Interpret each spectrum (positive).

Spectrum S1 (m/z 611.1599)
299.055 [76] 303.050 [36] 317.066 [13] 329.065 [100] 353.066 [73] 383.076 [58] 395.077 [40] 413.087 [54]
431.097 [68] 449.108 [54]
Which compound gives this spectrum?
Ion formula C27H31O16+; adduct and structure open. Likely class: Flavonoids. Estimated probability 1.00. Observed at 3.8 min.
Peak formulas, by exact mass: 299.055 = C16H11O6+; 303.050 = C15H11O7+; 317.066 = C16H13O7+; 329.065 = C17H13O7+; 353.066 = C19H13O7+; 383.076 = C20H15O8+; 413.087 = C21H17O9+; 431.097 = C21H19O10+; 449.108 = C21H21O11+

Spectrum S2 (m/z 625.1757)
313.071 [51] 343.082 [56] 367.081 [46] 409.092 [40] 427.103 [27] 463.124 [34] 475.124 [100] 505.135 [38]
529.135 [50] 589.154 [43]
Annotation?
Ion formula C28H33O16+; adduct and structure open. Likely class: Flavonoids. Estimated probability 1.00. Observed at 3.8 min.
Peak formulas, by exact mass: 313.071 = C17H13O6+; 343.082 = C18H15O7+; 367.081 = C20H15O7+; 427.103 = C22H19O9+; 463.124 = C22H23O11+; 475.124 = C23H23O11+; 505.135 = C24H25O12+; 529.135 = C26H25O12+ (C2H8O4 lost); 589.154 = C28H29O14+ (2 H2O lost)

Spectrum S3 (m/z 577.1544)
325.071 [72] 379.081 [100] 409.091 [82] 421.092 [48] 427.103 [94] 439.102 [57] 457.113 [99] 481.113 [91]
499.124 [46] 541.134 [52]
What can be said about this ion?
Ion formula C27H29O14+; adduct and structure open. Estimated probability 1.00. Observed at 3.8 min.
Peak formulas, by exact mass: 325.071 = C18H13O6+; 379.081 = C21H15O7+; 409.091 = C22H17O8+; 427.103 = C22H19O9+; 439.102 = C23H19O9+; 457.113 = C23H21O10+; 481.113 = C25H21O10+ (C2H8O4 lost); 499.124 = C25H23O11+ (C2H6O3 lost); 541.134 = C27H25O12+ (2 H2O lost)
Ranked candidates for C27H30O15 [M+H-H2O]+: 20% Vicenin 2, O=c1cc(-c2ccc(O)cc2)oc2c(C3OC(CO)C(O)C(O)C3O)c(O)c(C3OC(CO)C(O)C(O)C3O)c(O)c12; 6% O=c1c(-c2ccc(O)cc2)coc2c(C3OC(CO)C(O)C(O)C3O)c(O)c(C3OC(CO)C(O)C(O)C3O)c(O)c12; 74% other

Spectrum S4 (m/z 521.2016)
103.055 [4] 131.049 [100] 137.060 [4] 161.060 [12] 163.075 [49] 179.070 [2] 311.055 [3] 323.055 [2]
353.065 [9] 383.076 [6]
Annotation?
Ion formula C26H33O11+; adduct and structure open. Estimated probability 1.00. Observed at 3.8 min.
Peak formulas, by exact mass: 131.049 = C9H7O+; 137.060 = C8H9O2+; 161.060 = C10H9O2+; 163.075 = C10H11O2+

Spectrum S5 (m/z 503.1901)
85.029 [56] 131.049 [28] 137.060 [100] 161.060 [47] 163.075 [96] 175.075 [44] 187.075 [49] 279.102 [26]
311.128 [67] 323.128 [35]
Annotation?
Ion formula C26H31O10+; adduct and structure open. Estimated probability 0.99. Observed at 3.8 min.
Peak formulas, by exact mass: 85.029 = C4H5O2+; 131.049 = C9H7O+; 137.060 = C8H9O2+; 161.060 = C10H9O2+; 163.075 = C10H11O2+; 175.075 = C11H11O2+; 187.075 = C12H11O2+; 279.102 = C18H15O3+; 311.128 = C19H19O4+; 323.128 = C20H19O4+

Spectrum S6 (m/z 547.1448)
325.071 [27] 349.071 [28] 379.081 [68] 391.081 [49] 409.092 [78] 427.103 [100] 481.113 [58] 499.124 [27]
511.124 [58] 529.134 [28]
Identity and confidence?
Ion formula C26H27O13+; adduct and structure open. Likely class: Flavonoids. Estimated probability 1.00. Observed at 4.0 min.
Peak formulas, by exact mass: 325.071 = C18H13O6+; 349.071 = C20H13O6+; 379.081 = C21H15O7+; 409.092 = C22H17O8+; 427.103 = C22H19O9+; 481.113 = C25H21O10+ (CH6O3 lost); 499.124 = C25H23O11+ (CH4O2 lost); 511.124 = C26H23O11+ (2 H2O lost); 529.134 = C26H25O12+ (H2O lost)

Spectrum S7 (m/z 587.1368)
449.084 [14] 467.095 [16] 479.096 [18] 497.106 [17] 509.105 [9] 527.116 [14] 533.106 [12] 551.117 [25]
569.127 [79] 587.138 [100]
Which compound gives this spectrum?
Level 3: C26H28O14 | [M+Na]+ | Schaftoside or isomer | O=c1cc(-c2ccc(O)cc2)oc2c(C3OCC(O)C(O)C3O)c(O)c(C3OC(CO)C(O)C(O)C3O)c(O)c12 Alternative with the same formula: Isoschaftoside (O=c1cc(-c2ccc(O)cc2)oc2c(C3OC(CO)C(O)C(O)C3O)c(O)c(C3OCC(O)C(O)C3O)c(O)c12). (Flavonoids). Observed at 4.0 min.
Peak formulas, by exact mass: 449.084 = C22H18NaO9+; 467.095 = C22H20NaO10+; 479.096 = C23H20NaO10+; 497.106 = C23H22NaO11+ (C3H6O3 lost); 509.105 = C24H22NaO11+ (C2H6O3 lost); 527.116 = C24H24NaO12+ (C2H4O2 lost); 569.127 = C26H26NaO13+ (H2O lost); 587.138 = precursor

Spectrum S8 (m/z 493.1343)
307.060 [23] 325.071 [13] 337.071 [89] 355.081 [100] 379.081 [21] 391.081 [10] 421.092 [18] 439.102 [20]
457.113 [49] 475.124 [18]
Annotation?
Ion formula C23H25O12+; adduct and structure open. Estimated probability 1.00. Observed at 4.1 min.
Peak formulas, by exact mass: 325.071 = C18H13O6+; 355.081 = C19H15O7+; 379.081 = C21H15O7+; 391.081 = C22H15O7+; 421.092 = C23H17O8+ (H8O4 lost); 439.102 = C23H19O9+ (3 H2O lost); 457.113 = C23H21O10+ (2 H2O lost); 475.124 = C23H23O11+ (H2O lost)

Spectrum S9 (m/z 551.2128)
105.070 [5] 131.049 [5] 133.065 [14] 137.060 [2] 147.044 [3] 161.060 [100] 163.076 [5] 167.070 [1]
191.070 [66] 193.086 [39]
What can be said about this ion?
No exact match. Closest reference: a known compound, COc1ccc(C(OC2OC(CO)C(O)C(O)C2O)C(CO)Oc2ccc(C=CCO)cc2OC)cc1O ([M+H-H2O]+ 521.2017), shifted by +30.0106 (+CH2O). Ion formula C27H35O12+. The formula is firmer than the structure. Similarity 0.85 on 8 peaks. Observed at 4.1 min.
Peak formulas, by exact mass: 105.070 = C8H9+; 131.049 = C9H7O+; 133.065 = C9H9O+; 137.060 = C8H9O2+; 147.044 = C9H7O2+; 161.060 = C10H9O2+; 163.076 = C10H11O2+; 167.070 = C9H11O3+; 191.070 = C11H11O3+; 193.086 = C11H13O3+

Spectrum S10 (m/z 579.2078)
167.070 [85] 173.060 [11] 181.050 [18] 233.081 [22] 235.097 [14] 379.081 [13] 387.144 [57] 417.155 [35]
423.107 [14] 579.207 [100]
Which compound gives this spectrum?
Ion formula C28H35O13+; adduct and structure open. Likely class: Lignan glycosides. Estimated probability 1.00. Observed at 4.1 min.
Peak formulas, by exact mass: 167.070 = C9H11O3+; 173.060 = C11H9O2+; 181.050 = C9H9O4+; 233.081 = C13H13O4+; 235.097 = C13H15O4+; 387.144 = C21H23O7+; 417.155 = C22H25O8+; 579.207 = precursor
Ranked candidates for C28H36O14 [M+H-H2O]+: 15% COc1cc(C2OCC3(OC4OC(CO)C(O)C(O)C4O)C(c4cc(OC)c(O)c(OC)c4)OCC23)cc(OC)c1O; 85% other

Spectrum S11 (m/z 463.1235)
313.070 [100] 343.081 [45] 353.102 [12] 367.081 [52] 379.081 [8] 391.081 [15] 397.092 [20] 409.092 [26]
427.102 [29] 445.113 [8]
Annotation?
Ion formula C22H23O11+; adduct and structure open. Likely class: Flavonoids. Estimated probability 1.00. Observed at 4.1 min.
Peak formulas, by exact mass: 313.070 = C17H13O6+; 343.081 = C18H15O7+; 353.102 = C20H17O6+; 367.081 = C20H15O7+ (C2H8O4 lost); 379.081 = C21H15O7+ (CH8O4 lost); 391.081 = C22H15O7+ (H8O4 lost); 397.092 = C21H17O8+ (CH6O3 lost); 409.092 = C22H17O8+ (3 H2O lost); 427.102 = C22H19O9+ (2 H2O lost); 445.113 = C22H21O10+ (H2O lost)

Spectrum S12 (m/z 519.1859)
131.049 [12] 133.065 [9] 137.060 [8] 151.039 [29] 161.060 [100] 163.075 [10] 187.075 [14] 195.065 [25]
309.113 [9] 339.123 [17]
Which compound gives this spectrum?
Ion formula C26H31O11+; adduct and structure open. Estimated probability 0.98. Observed at 4.3 min.
Peak formulas, by exact mass: 131.049 = C9H7O+; 133.065 = C9H9O+; 137.060 = C8H9O2+; 151.039 = C8H7O3+; 161.060 = C10H9O2+; 163.075 = C10H11O2+; 187.075 = C12H11O2+; 195.065 = C10H11O4+; 309.113 = C19H17O4+; 339.123 = C20H19O5+

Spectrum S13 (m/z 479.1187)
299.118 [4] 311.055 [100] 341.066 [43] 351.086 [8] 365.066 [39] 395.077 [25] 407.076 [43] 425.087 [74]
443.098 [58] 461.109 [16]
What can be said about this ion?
Ion formula C22H23O12+; adduct and structure open. Estimated probability 0.99. Observed at 4.3 min.
Peak formulas, by exact mass: 311.055 = C17H11O6+; 341.066 = C18H13O7+; 351.086 = C20H15O6+; 365.066 = C20H13O7+; 395.077 = C21H15O8+ (CH8O4 lost); 407.076 = C22H15O8+ (H8O4 lost); 425.087 = C22H17O9+ (3 H2O lost); 443.098 = C22H19O10+ (2 H2O lost); 461.109 = C22H21O11+ (H2O lost)

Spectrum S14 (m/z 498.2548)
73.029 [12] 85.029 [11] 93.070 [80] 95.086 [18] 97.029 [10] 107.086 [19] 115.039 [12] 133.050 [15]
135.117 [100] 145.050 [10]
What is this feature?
Likely formula C21H36O12 ([M+NH4]+, ion C21H40NO12+). Estimated probability 0.99. Observed at 4.4 min.
Peak formulas, by exact mass: 73.029 = C3H5O2+; 85.029 = C4H5O2+; 93.070 = C7H9+; 95.086 = C7H11+; 97.029 = C5H5O2+; 107.086 = C8H11+; 115.039 = C5H7O3+; 133.050 = C5H9O4+; 135.117 = C10H15+; 145.050 = C6H9O4+

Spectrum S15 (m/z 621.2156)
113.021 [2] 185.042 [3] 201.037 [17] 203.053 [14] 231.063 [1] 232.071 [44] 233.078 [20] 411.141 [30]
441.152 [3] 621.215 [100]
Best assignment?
Likely formula C28H38O14 ([M+Na]+, ion C28H38NaO14+). Estimated probability 1.00. Observed at 4.4 min.
Peak formulas, by exact mass: 113.021 = C3H6NaO3+; 185.042 = C6H10NaO5+; 201.037 = C6H10NaO6+; 203.053 = C6H12NaO6+; 232.071 = C11H13NaO4+•; 233.078 = C11H14NaO4+; 411.141 = C21H24NaO7+; 441.152 = C22H26NaO8+; 621.215 = precursor
Ranked candidates for C28H38O14 [M+Na]+: 49% COc1cc(C(OC2OC(CO)C(O)C(O)C2O)C(CO)Oc2c(OC)cc(C=CCO)cc2OC)cc(OC)c1O; 10% COc1cc(C(O)C(COC2OC(CO)C(O)C(O)C2O)Oc2c(OC)cc(CC=CO)cc2OC)cc(OC)c1O; 4% COc1cc(C(O)C(COC2C(O)OC(CO)C(O)C2O)Oc2c(OC)cc(C=CCO)cc2OC)cc(OC)c1O; 37% other

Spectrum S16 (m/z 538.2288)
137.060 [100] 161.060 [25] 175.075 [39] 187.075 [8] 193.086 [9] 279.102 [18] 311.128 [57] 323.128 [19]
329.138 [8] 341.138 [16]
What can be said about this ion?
C26H32O11, seen as [M+NH4]+. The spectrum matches Dehydrodiconiferyl alcohol 4-O-beta-D-glucopyranoside, COc1cc(C2Oc3c(OC)cc(C=CCO)cc3C2CO)ccc1OC1OC(CO)C(O)C(O)C1O (MSI level 2). Stereochemistry is not determined. Compound class: 2-arylbenzofuran flavonoids. Observed at 4.4 min.
Peak formulas, by exact mass: 137.060 = C8H9O2+; 161.060 = C10H9O2+; 175.075 = C11H11O2+; 187.075 = C12H11O2+; 193.086 = C11H13O3+; 279.102 = C18H15O3+; 311.128 = C19H19O4+; 329.138 = C19H21O5+; 341.138 = C20H21O5+

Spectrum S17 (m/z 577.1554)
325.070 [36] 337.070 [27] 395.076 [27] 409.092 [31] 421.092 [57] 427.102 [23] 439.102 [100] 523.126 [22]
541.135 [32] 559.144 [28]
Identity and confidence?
Ion formula C27H29O14+; adduct and structure open. Estimated probability 1.00. Observed at 4.4 min.
Peak formulas, by exact mass: 325.070 = C18H13O6+; 337.070 = C19H13O6+; 395.076 = C21H15O8+; 409.092 = C22H17O8+; 427.102 = C22H19O9+; 439.102 = C23H19O9+; 541.135 = C27H25O12+ (2 H2O lost); 559.144 = C27H27O13+ (H2O lost)
Ranked candidates for C27H30O15 [M+H-H2O]+: 20% Vicenin 2, O=c1cc(-c2ccc(O)cc2)oc2c(C3OC(CO)C(O)C(O)C3O)c(O)c(C3OC(CO)C(O)C(O)C3O)c(O)c12; 6% O=c1c(-c2ccc(O)cc2)coc2c(C3OC(CO)C(O)C(O)C3O)c(O)c(C3OC(CO)C(O)C(O)C3O)c(O)c12; 74% other

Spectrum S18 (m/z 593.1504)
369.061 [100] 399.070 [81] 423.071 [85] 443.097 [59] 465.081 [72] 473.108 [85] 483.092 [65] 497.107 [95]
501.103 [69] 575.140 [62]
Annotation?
Likely formula C27H28O15 ([M+H]+, ion C27H29O15+). Estimated probability 0.98. Observed at 4.4 min.
Peak formulas, by exact mass: 369.061 = C19H13O8+; 399.070 = C20H15O9+; 443.097 = C22H19O10+; 465.081 = C24H17O10+; 473.108 = C23H21O11+; 483.092 = C24H19O11+; 497.107 = C25H21O11+ (C2H8O4 lost); 501.103 = C24H21O12+ (C3H8O3 lost); 575.140 = C27H27O14+ (H2O lost)

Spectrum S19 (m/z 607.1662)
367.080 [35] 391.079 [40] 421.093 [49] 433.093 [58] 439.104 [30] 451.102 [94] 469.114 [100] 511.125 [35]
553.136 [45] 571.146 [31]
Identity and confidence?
Likely formula C28H30O15 ([M+H]+, ion C28H31O15+). Likely class: Flavonoids. Estimated probability 0.96. Observed at 4.5 min.
Peak formulas, by exact mass: 367.080 = C20H15O7+; 439.104 = C23H19O9+; 469.114 = C24H21O10+; 511.125 = C26H23O11+ (C2H8O4 lost); 553.136 = C28H25O12+ (3 H2O lost); 571.146 = C28H27O13+ (2 H2O lost)

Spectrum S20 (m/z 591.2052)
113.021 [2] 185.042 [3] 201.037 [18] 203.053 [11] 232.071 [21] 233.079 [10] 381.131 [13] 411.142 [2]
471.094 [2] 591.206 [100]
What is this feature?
Likely formula C27H36O13 ([M+Na]+, ion C27H36NaO13+). Estimated probability 0.95. Observed at 4.5 min.
Peak formulas, by exact mass: 113.021 = C3H6NaO3+; 185.042 = C6H10NaO5+; 201.037 = C6H10NaO6+; 203.053 = C6H12NaO6+; 232.071 = C11H13NaO4+•; 233.079 = C11H14NaO4+; 381.131 = C20H22NaO6+; 411.142 = C21H24NaO7+; 591.206 = precursor
Ranked candidates for C27H36O13 [M+Na]+: 46% Guaiacylglycerol beta-sinapyl ether 7-O-glucoside, COc1cc(C(OC2OC(CO)C(O)C(O)C2O)C(CO)Oc2c(OC)cc(C=CCO)cc2OC)ccc1O; 13% COc1cc(C=CCO)ccc1OC(CO)C(OC1OC(CO)C(O)C(O)C1O)c1cc(OC)c(O)c(OC)c1; 6% Citrusin B, COc1cc(C(O)C(CO)Oc2c(OC)cc(C=CCO)cc2OC)ccc1OC1OC(CO)C(O)C(O)C1O; 35% other

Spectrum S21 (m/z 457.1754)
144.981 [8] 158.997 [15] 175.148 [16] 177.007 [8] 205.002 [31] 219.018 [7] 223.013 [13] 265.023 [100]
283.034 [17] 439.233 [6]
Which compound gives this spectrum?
Unknown. Observed at 4.5 min.

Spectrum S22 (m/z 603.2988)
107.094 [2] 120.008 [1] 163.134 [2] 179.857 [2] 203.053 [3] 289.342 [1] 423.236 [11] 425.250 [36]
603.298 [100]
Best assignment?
Likely formula C27H48O13 ([M+Na]+, ion C27H48NaO13+). Estimated probability 0.97. Observed at 4.5 min.
Peak formulas, by exact mass: 203.053 = C6H12NaO6+; 423.236 = C21H36NaO7+; 425.250 = C21H38NaO7+; 603.298 = precursor
Ranked candidates for C27H48O13 [M+Na]+: 13% C=CC(C)(CCC=C(C)CCC(OC1OC(CO)C(O)C(O)C1O)C(C)(C)O)OC1OC(CO)C(O)C(O)C1O (in silico); 5% C=CC(C)(CCC=C(C)CCC(O)C(C)(C)OC1OC(CO)C(O)C(O)C1O)OC1OC(CO)C(O)C(O)C1O (in silico); 82% other

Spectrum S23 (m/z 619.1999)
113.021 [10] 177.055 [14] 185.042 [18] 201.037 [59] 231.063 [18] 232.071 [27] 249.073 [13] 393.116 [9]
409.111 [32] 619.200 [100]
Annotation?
Likely formula C28H36O14 ([M+Na]+, ion C28H36NaO14+). Estimated probability 0.98. Observed at 4.5 min.
Peak formulas, by exact mass: 113.021 = C3H6NaO3+; 177.055 = C10H9O3+; 185.042 = C6H10NaO5+; 201.037 = C6H10NaO6+; 231.063 = C11H12NaO4+; 232.071 = C11H13NaO4+•; 249.073 = C11H14NaO5+; 393.116 = C17H22NaO9+; 409.111 = C17H22NaO10+; 619.200 = precursor

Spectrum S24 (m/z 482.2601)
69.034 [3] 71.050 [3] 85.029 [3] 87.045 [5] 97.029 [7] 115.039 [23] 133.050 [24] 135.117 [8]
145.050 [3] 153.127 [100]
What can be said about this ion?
Likely formula C21H36O11 ([M+NH4]+, ion C21H40NO11+). Estimated probability 0.98. Observed at 4.5 min.
Peak formulas, by exact mass: 87.045 = C4H7O2+; 97.029 = C5H5O2+; 115.039 = C5H7O3+; 133.050 = C5H9O4+; 135.117 = C10H15+; 153.127 = C10H17O+
Ranked candidates for C21H36O11 [M+NH4]+: 13% C=CC1(C)CCC(C(C)(C)OC2OC(COC3OCC(O)(CO)C3O)C(O)C(O)C2O)O1; 4% CC1(C)C2CCC(O)(COC3OC(COC4OCC(O)(CO)C4O)C(O)C(O)C3O)C1C2; 4% CC1(C)OC2(C)CCC1CC2OC1OC(COC2OCC(O)(CO)C2O)C(O)C(O)C1O; 4% Linalool oxide D 3-[apiosyl-(1->6)-glucoside], C=CC1(C)CCC(OC2OC(COC3OCC(O)(CO)C3O)C(O)C(O)C2O)C(C)(C)O1; 75% other

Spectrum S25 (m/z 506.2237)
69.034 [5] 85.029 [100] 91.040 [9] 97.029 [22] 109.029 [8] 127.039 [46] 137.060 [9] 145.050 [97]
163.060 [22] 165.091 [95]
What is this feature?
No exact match. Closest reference: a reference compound, C=CCc1ccc(OC2OC(COC3OC(CO)C(O)C(O)C3O)C(O)C(O)C2O)c(O)c1 ([M+NH4]+ 492.2076), shifted by +14.0157 (+CH2). Ion C22H36NO12+, neutral C22H32O12. Likely change: one more CH2 (methylated form or homolog). Observed at 4.6 min.
Peak formulas, by exact mass: 69.034 = C4H5O+; 85.029 = C4H5O2+; 91.040 = C3H7O3+; 97.029 = C5H5O2+; 109.029 = C6H5O2+; 127.039 = C6H7O3+; 137.060 = C8H9O2+; 145.050 = C6H9O4+; 163.060 = C6H11O5+; 165.091 = C10H13O2+

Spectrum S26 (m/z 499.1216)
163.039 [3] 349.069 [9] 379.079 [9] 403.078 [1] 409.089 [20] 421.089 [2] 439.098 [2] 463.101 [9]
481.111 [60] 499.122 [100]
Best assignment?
Likely formula C23H24O11 ([M+Na]+, ion C23H24NaO11+). Estimated probability 0.99. Observed at 4.6 min.
Peak formulas, by exact mass: 163.039 = C9H7O3+; 349.069 = C18H14NaO6+; 379.079 = C19H16NaO7+; 409.089 = C20H18NaO8+ (C3H6O3 lost); 481.111 = C23H22NaO10+ (H2O lost); 499.122 = precursor

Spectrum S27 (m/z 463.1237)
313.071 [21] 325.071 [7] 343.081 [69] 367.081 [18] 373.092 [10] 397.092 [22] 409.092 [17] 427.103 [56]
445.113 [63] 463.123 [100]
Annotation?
Ion formula C22H23O11+; adduct and structure open. Likely class: Flavonoids. Estimated probability 1.00. Observed at 4.6 min.
Peak formulas, by exact mass: 313.071 = C17H13O6+; 325.071 = C18H13O6+; 343.081 = C18H15O7+; 367.081 = C20H15O7+ (C2H8O4 lost); 373.092 = C19H17O8+ (C3H6O3 lost); 397.092 = C21H17O8+ (CH6O3 lost); 409.092 = C22H17O8+ (3 H2O lost); 427.103 = C22H19O9+ (2 H2O lost); 445.113 = C22H21O10+ (H2O lost); 463.123 = precursor

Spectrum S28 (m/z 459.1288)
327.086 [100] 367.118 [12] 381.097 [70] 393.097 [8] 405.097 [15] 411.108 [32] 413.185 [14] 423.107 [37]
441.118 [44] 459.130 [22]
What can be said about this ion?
Ion formula C23H23O10+; adduct and structure open. Estimated probability 1.00. Observed at 4.6 min.
Peak formulas, by exact mass: 327.086 = C18H15O6+; 367.118 = C21H19O6+ (C2H4O4 lost); 381.097 = C21H17O7+ (C2H6O3 lost); 393.097 = C22H17O7+ (CH6O3 lost); 405.097 = C23H17O7+ (3 H2O lost); 411.108 = C22H19O8+ (CH4O2 lost); 423.107 = C23H19O8+ (2 H2O lost); 441.118 = C23H21O9+ (H2O lost); 459.130 = precursor

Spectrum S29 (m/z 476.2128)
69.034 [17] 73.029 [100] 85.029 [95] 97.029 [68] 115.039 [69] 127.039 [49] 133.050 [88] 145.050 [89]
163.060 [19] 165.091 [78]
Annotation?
Likely formula C21H30O11 ([M+NH4]+, ion C21H34NO11+). Likely class: Organooxygen compounds. Estimated probability 1.00. Observed at 4.8 min.
Peak formulas, by exact mass: 69.034 = C4H5O+; 73.029 = C3H5O2+; 85.029 = C4H5O2+; 97.029 = C5H5O2+; 115.039 = C5H7O3+; 127.039 = C6H7O3+; 133.050 = C5H9O4+; 145.050 = C6H9O4+; 163.060 = C6H11O5+; 165.091 = C10H13O2+
Ranked candidates for C21H30O11 [M+NH4]+: 44% Gein, C=CCc1ccc(OC2OC(COC3OCC(O)C(O)C3O)C(O)C(O)C2O)c(OC)c1; 56% other

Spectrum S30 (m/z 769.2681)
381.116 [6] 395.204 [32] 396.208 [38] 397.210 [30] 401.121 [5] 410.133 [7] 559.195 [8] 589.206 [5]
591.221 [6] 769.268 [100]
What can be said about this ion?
Likely formula C37H46O16 ([M+Na]+, ion C37H46NaO16+). Estimated probability 0.98. Observed at 4.8 min.
Peak formulas, by exact mass: 381.116 = C16H22NaO9+; 395.204 = C19H32NaO7+; 401.121 = C19H22NaO8+; 410.133 = C21H23NaO7+•; 559.195 = C30H32NaO9+; 589.206 = C31H34NaO10+; 769.268 = precursor

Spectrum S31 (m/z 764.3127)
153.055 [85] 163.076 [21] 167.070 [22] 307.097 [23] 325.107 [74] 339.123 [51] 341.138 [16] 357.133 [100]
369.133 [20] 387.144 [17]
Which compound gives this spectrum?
Likely formula C37H46O16 ([M+NH4]+, ion C37H50NO16+). Likely class: 2-arylbenzofuran flavonoids. Estimated probability 0.96. Observed at 4.8 min.
Peak formulas, by exact mass: 153.055 = C8H9O3+; 163.076 = C10H11O2+; 167.070 = C9H11O3+; 307.097 = C19H15O4+; 325.107 = C19H17O5+; 339.123 = C20H19O5+; 341.138 = C20H21O5+; 357.133 = C20H21O6+; 369.133 = C21H21O6+; 387.144 = C21H23O7+
Ranked candidates for C37H46O16 [M+NH4]+: 12% COc1cc(C(O)C(CO)Oc2c(OC)cc(C3Oc4c(OC)cc(C=CCO)cc4C3COC3OC(CO)C(O)C(O)C3O)cc2OC)ccc1O; 3% COc1cc(C(O)C(CO)Oc2c(OC)cc(C3Oc4c(OC)cc(C=CCO)cc4C3CO)cc2OC)ccc1OC1OC(CO)C(O)C(O)C1O (in silico); 85% other

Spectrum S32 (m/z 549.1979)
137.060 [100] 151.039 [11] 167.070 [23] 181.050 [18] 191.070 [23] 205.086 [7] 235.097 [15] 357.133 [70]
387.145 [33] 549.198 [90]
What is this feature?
Ion formula C27H33O12+; adduct and structure open. Likely class: Lignan glycosides. Estimated probability 1.00. Observed at 4.8 min.
Peak formulas, by exact mass: 137.060 = C8H9O2+; 151.039 = C8H7O3+; 167.070 = C9H11O3+; 181.050 = C9H9O4+; 191.070 = C11H11O3+; 205.086 = C12H13O3+; 235.097 = C13H15O4+; 357.133 = C20H21O6+; 387.145 = C21H23O7+; 549.198 = precursor

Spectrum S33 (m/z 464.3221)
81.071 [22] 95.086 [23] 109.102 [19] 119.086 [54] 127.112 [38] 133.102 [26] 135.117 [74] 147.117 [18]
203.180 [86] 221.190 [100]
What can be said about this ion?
Likely formula C23H42O8 ([M+NH4]+, ion C23H46NO8+). Estimated probability 0.97. Observed at 4.9 min.
Peak formulas, by exact mass: 81.071 = C6H9+; 95.086 = C7H11+; 109.102 = C8H13+; 119.086 = C9H11+; 127.112 = C8H15O+; 133.102 = C10H13+; 135.117 = C10H15+; 147.117 = C11H15+; 203.180 = C15H23+; 221.190 = C15H25O+

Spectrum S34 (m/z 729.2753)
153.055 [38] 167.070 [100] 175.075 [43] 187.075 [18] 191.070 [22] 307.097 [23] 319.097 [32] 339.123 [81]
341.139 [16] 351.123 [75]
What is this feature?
Ion formula C37H45O15+; adduct and structure open. Estimated probability 0.92. Observed at 4.9 min.
Peak formulas, by exact mass: 153.055 = C8H9O3+; 167.070 = C9H11O3+; 175.075 = C11H11O2+; 187.075 = C12H11O2+; 191.070 = C11H11O3+; 307.097 = C19H15O4+; 319.097 = C20H15O4+; 339.123 = C20H19O5+; 341.139 = C20H21O5+; 351.123 = C21H19O5+

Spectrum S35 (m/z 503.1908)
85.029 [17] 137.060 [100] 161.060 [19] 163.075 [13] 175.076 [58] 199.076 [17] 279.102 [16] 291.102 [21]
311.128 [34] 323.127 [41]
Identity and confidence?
Ion formula C26H31O10+; adduct and structure open. Estimated probability 1.00. Observed at 4.9 min.
Peak formulas, by exact mass: 85.029 = C4H5O2+; 137.060 = C8H9O2+; 161.060 = C10H9O2+; 163.075 = C10H11O2+; 175.076 = C11H11O2+; 199.076 = C13H11O2+; 279.102 = C18H15O3+; 291.102 = C19H15O3+; 311.128 = C19H19O4+; 323.127 = C20H19O4+

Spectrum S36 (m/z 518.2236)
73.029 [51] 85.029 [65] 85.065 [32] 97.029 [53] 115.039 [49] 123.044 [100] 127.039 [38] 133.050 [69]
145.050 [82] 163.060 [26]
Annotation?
Likely formula C23H32O12 ([M+NH4]+, ion C23H36NO12+). Estimated probability 0.99. Observed at 5.0 min.
Peak formulas, by exact mass: 73.029 = C3H5O2+; 85.029 = C4H5O2+; 85.065 = C5H9O+; 97.029 = C5H5O2+; 115.039 = C5H7O3+; 123.044 = C7H7O2+; 127.039 = C6H7O3+; 133.050 = C5H9O4+; 145.050 = C6H9O4+; 163.060 = C6H11O5+

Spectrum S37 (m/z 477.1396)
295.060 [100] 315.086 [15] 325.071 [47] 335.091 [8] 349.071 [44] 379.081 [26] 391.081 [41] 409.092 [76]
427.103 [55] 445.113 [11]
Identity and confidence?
Ion formula C23H25O11+; adduct and structure open. Estimated probability 0.99. Observed at 5.0 min.
Peak formulas, by exact mass: 295.060 = C17H11O5+; 315.086 = C17H15O6+; 325.071 = C18H13O6+; 335.091 = C20H15O5+; 349.071 = C20H13O6+; 379.081 = C21H15O7+ (C2H10O4 lost); 391.081 = C22H15O7+ (CH10O4 lost); 409.092 = C22H17O8+ (CH8O3 lost); 427.103 = C22H19O9+ (CH6O2 lost); 445.113 = C22H21O10+ (CH4O lost)

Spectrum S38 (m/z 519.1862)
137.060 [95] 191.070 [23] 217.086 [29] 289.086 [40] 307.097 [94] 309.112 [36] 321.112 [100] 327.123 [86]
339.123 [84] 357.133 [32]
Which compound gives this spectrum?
Ion formula C26H31O11+; adduct and structure open. Estimated probability 0.98. Observed at 5.1 min.
Peak formulas, by exact mass: 137.060 = C8H9O2+; 191.070 = C11H11O3+; 217.086 = C13H13O3+; 307.097 = C19H15O4+; 309.112 = C19H17O4+; 321.112 = C20H17O4+; 327.123 = C19H19O5+; 339.123 = C20H19O5+; 357.133 = C20H21O6+

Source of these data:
Source: Ratibida pinnata
Acquired on: Orbitrap Fusion
This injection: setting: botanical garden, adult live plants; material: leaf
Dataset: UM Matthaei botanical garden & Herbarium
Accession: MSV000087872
